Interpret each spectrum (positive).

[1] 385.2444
84.0450:22[C4H6NO+] 84.0814:25[C5H10N+] 86.0970:92[C5H12N+] 89.0602:5 101.0714:8[C4H9N2O+] 102.0555:5[C4H8NO2+] 103.0394:7[C4H7O3+] 110.0717:14[C5H8N3+] 116.0709:34[C5H10NO2+] 120.0811:18[C8H10N+] 127.0868:75[C6H11N2O+] 129.1024:29[C6H13N2O+] 130.0864:9[C6H12NO2+] 132.1021:9[C6H14NO2+] 136.0757:10[C8H10NO+] 143.1180:9[C7H15N2O+] 155.0816:100[C7H11N2O2+] 157.0977:5[C7H13N2O2+] 157.1336:7[C8H17N2O+] 169.1336:18[C9H17N2O+] 171.1128:14[C8H15N2O2+] 173.0926:4[C7H13N2O3+] 183.1493:20[C10H19N2O+] 197.1284:13[C10H17N2O2+] 201.1234:35[C9H17N2O3+] 211.1443:11[C11H19N2O2+] 215.1391:13[C10H19N2O3+] 225.1570:5 226.1549:11[C11H20N3O2+] 229.1548:79[C11H21N2O3+] 254.1497:24[C12H20N3O3+] 268.1656:6[C13H22N3O3+] 270.1808:6[C13H24N3O3+] 272.1604:42[C12H22N3O4+] 286.1761:19[C13H24N3O4+] 385.2448:30[precursor]
Best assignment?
C18H33N4O5+; most likely C18H32N4O5 as [M+H]+. No structure assigned. Likely class: Polypeptides. Retention 224 s.
Chance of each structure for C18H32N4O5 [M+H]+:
  CCC(C)C(NC(=O)C1CCCN1C(=O)CNC(=O)C(N)C(C)C)C(=O)O (in silico), p=7%
  CC(C)CC(NC(=O)C1CCCN1C(=O)CNC(=O)C(N)C(C)C)C(=O)O (in silico), p=4%
  not listed, p=89%

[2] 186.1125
81.0705:14[C6H9+] 109.0651:100[C7H9O+] 111.0442:8[C6H7O2+] 123.0806:21[C8H11O+] 169.0859:20[C9H13O3+]
What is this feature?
Ion formula C9H16NO3+; adduct and structure open. Retention 240 s.

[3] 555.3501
84.0450:7[C4H6NO+] 84.0814:10[C5H10N+] 86.0970:33[C5H12N+] 102.0553:3 110.0717:5[C5H8N3+] 116.0709:5[C5H10NO2+] 120.0810:9[C8H10N+] 127.0868:10[C6H11N2O+] 129.1024:18[C6H13N2O+] 136.0759:6[C8H10NO+] 155.0815:97[C7H11N2O2+] 157.0972:9[C7H13N2O2+] 169.0971:4 185.1649:11[C10H21N2O+] 189.1235:14[C8H17N2O3+] 197.1285:4 213.1598:6[C11H21N2O2+] 226.1550:14[C11H20N3O2+] 246.1448:5[C10H20N3O4+] 254.1498:51[C12H20N3O3+] 343.1976:100[C15H27N4O5+] 466.3023:5[C23H40N5O5+]
Annotation?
C26H47N6O7+; most likely C26H46N6O7 as [M+H]+. No structure assigned. Likely class: Polypeptides. Retention 237 s.

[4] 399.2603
84.0450:8[C4H6NO+] 84.0814:19[C5H10N+] 86.0970:69[C5H12N+] 110.0716:7[C5H8N3+] 116.0709:12[C5H10NO2+] 120.0810:11[C8H10N+] 129.1024:22[C6H13N2O+] 132.1020:10[C6H14NO2+] 136.0756:6[C8H10NO+] 141.1022:49[C7H13N2O+] 143.1180:25[C7H15N2O+] 157.1335:9[C8H17N2O+] 169.0972:56[C8H13N2O2+] 169.1335:60[C9H17N2O+] 171.1129:11[C8H15N2O2+] 173.0923:6[C7H13N2O3+] 183.1492:19[C10H19N2O+] 185.1286:6[C9H17N2O2+] 189.1233:4 197.1285:34[C10H17N2O2+] 203.1392:4[C9H19N2O3+] 211.1442:11[C11H19N2O2+] 215.1391:7[C10H19N2O3+] 229.1547:100[C11H21N2O3+] 231.1701:11[C11H23N2O3+] 245.1130:4 268.1654:23[C13H22N3O3+] 282.1811:3 286.1760:7[C13H24N3O4+] 328.2228:11[C16H30N3O4+] 399.2605:21[precursor]
What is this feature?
C19H35N4O5+; most likely C19H34N4O5 as [M+H]+. No structure assigned. Retention 226 s.

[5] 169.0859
79.0548:7[C6H7+] 81.0705:27[C6H9+] 85.0653:11 95.0496:3[C6H7O+] 95.0860:7 99.0809:5 109.0651:100[C7H9O+] 111.0443:83[C6H7O2+] 123.0806:60[C8H11O+] 127.0755:20[C7H11O2+] 133.0649:4[C9H9O+] 141.0910:7 151.0753:28[C9H11O2+] 154.0737:3 169.0860:36[precursor]
Which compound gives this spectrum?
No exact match. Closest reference: 3-hydroxy-4,6-nonadienoic acid, CCC=CC=CC(O)CC(=O)O ([M+H-H2O]+ 153.0910), shifted by +15.9949 (+O). That gives C9H13O3+. The link is tentative. Retention 222 s.

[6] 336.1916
84.0813:6[C5H10N+] 86.0970:14[C5H12N+] 120.0810:28[C8H10N+] 129.1023:4 143.1179:100[C7H15N2O+] 166.0862:24[C9H12NO2+] 171.1127:31[C8H15N2O2+]
What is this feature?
C17H26N3O4+; most likely C17H25N3O4 as [M+H]+. No structure assigned. Retention 231 s.
Chance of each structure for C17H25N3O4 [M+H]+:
  Gly-Leu-Phe, CC(C)CC(NC(=O)CN)C(=O)NC(Cc1ccccc1)C(=O)O, p=20%
  Leu-Gly-Phe, CC(C)CC(N)C(=O)NCC(=O)NC(Cc1ccccc1)C(=O)O, p=5%
  Val-Ala-Phe, CC(NC(=O)C(N)C(C)C)C(=O)NC(Cc1ccccc1)C(=O)O, p=4%
  not listed, p=71%

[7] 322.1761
86.0969:10[C5H12N+] 120.0809:42[C8H10N+] 129.1023:100[C6H13N2O+] 157.0971:17[C7H13N2O2+] 166.0861:34[C9H12NO2+]
What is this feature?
C16H24N3O4+; most likely C16H23N3O4 as [M+H]+. No structure assigned. Retention 229 s.

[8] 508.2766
84.0450:13[C4H6NO+] 84.0813:12[C5H10N+] 86.0970:62[C5H12N+] 101.0714:6[C4H9N2O+] 110.0715:3 120.0810:100[C8H10N+] 129.1024:16[C6H13N2O+] 130.0500:31[C5H8NO3+] 136.0757:8[C8H10NO+] 142.1227:7[C8H16NO+] 143.0814:3 143.1179:3 147.0764:65[C5H11N2O3+] 152.1070:4 165.1024:3 183.1127:4 187.1442:9[C9H19N2O2+] 197.1285:13[C10H17N2O2+] 215.1390:7[C10H19N2O3+] 221.1284:7[C12H17N2O2+] 228.1342:12[C10H18N3O3+] 231.1133:4[C13H15N2O2+] 277.1182:10[C14H17N2O4+] 294.1447:46[C14H20N3O4+] 344.1966:9[C19H26N3O3+] 508.2730:8[precursor]
Best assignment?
C24H38N5O7+; most likely C24H37N5O7 as [M+H]+. No structure assigned. Likely class: Polypeptides. Retention 227 s.

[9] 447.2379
84.0450:8[C4H6NO+] 84.0814:19[C5H10N+] 86.0970:51[C5H12N+] 87.1002:5 89.0602:5 98.0605:11[C5H8NO+] 102.0553:4[C4H8NO2+] 103.0394:8[C4H7O3+] 104.0532:17[C4H10NS+] 110.0716:9[C5H8N3+] 112.0873:10[C5H10N3+] 115.0869:11[C5H11N2O+] 116.0709:9[C5H10NO2+] 120.0810:14[C8H10N+] 129.1024:18[C6H13N2O+] 130.0864:4[C6H12NO2+] 132.1021:6[C6H14NO2+] 136.0758:6[C8H10NO+] 146.0634:21[C6H12NOS+] 147.1128:4[C6H15N2O2+] 158.0924:15[C6H12N3O2+] 159.1128:6[C7H15N2O2+] 173.1285:6[C8H17N2O2+] 174.0583:16[C7H12NO2S+] 175.1190:24[C6H15N4O2+] 187.1080:9[C8H15N2O3+] 187.1443:5[C9H19N2O2+] 197.1287:6[C10H17N2O2+] 201.1234:7[C9H17N2O3+] 215.1390:10[C10H19N2O3+] 233.1492:11[C10H21N2O4+] 243.1335:5[C11H19N2O4+] 257.1607:18[C11H21N4O3+] 330.1592:7[C13H24N5O3S+] 348.1699:66[C13H26N5O4S+] 447.2386:100[precursor]
What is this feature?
C18H35N6O5S+; most likely C18H34N6O5S as [M+H]+. No structure assigned. Retention 227 s.

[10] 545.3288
84.0450:12[C4H6NO+] 84.0814:15[C5H10N+] 86.0970:100[C5H12N+] 87.0558:10[C3H7N2O+] 101.0714:7[C4H9N2O+] 102.0553:5[C4H8NO2+] 110.0717:6[C5H8N3+] 116.0709:5[C5H10NO2+] 120.0810:9[C8H10N+] 129.0659:5[C5H9N2O2+] 129.1024:21[C6H13N2O+] 132.1020:6[C6H14NO2+] 136.0758:7[C8H10NO+] 143.1179:8[C7H15N2O+] 147.0765:5[C5H11N2O3+] 157.0609:7[C6H9N2O3+] 157.1336:7[C8H17N2O+] 171.1128:5[C8H15N2O2+] 173.1285:8[C8H17N2O2+] 174.0873:13[C6H12N3O3+] 183.1129:8[C9H15N2O2+] 185.1291:6[C9H17N2O2+] 185.1648:38[C10H21N2O+] 197.1284:5[C10H17N2O2+] 200.1392:6[C9H18N3O2+] 201.1232:11[C9H17N2O3+] 202.0821:23[C7H12N3O4+] 213.1597:18[C11H21N2O2+] 219.1337:7[C9H19N2O4+] 228.1341:11[C10H18N3O3+] 229.1187:6[C10H17N2O4+] 270.1451:7[C12H20N3O4+] 315.1660:16[C13H23N4O5+] 316.1503:7[C13H22N3O6+] 327.2033:10[C15H27N4O4+] 333.1768:11[C13H25N4O6+]
Best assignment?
C24H45N6O8+; most likely C24H44N6O8 as [M+H]+. No structure assigned. Likely class: Carboxylic acids and derivatives. Retention 227 s.

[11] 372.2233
84.0450:8 84.0814:14 86.0970:40 87.0446:3 89.0602:28[C4H9O2+] 102.0554:4 103.0393:3 110.0716:5 116.0709:4 117.0549:100[C5H9O3+] 120.0810:7 129.1024:15 130.0500:4 130.0865:4 132.1020:3 133.0860:23 148.0605:5 161.0809:10[C7H13O4+] 177.1125:5[C8H17O4+] 235.1181:3 355.1968:10[C15H31O9+]
Identity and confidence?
Ion formula C15H34NO9+; adduct and structure open. Likely class: Carboxylic acids and derivatives. Retention 242 s.

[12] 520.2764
84.0450:4 84.0813:6[C5H10N+] 86.0970:17[C5H12N+] 89.0602:4 116.0709:4 120.0810:52[C8H10N+] 129.1024:6[C6H13N2O+] 136.0757:3 143.1179:19[C7H15N2O+] 171.1127:13[C8H15N2O2+] 203.1026:100[C8H15N2O4+] 217.1338:7[C13H17N2O+] 245.1292:6[C14H17N2O2+] 273.1594:3 350.1709:17[C17H24N3O5+]
What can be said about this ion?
C25H38N5O7+; most likely C25H37N5O7 as [M+H]+. No structure assigned. Likely class: Polypeptides. Retention 234 s.

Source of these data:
Source given for the study: environmental samples
MS platform: Q Exactive
Sample: material: seawater dissolved organic matter; extract: PPL solid-phase extraction
Dataset: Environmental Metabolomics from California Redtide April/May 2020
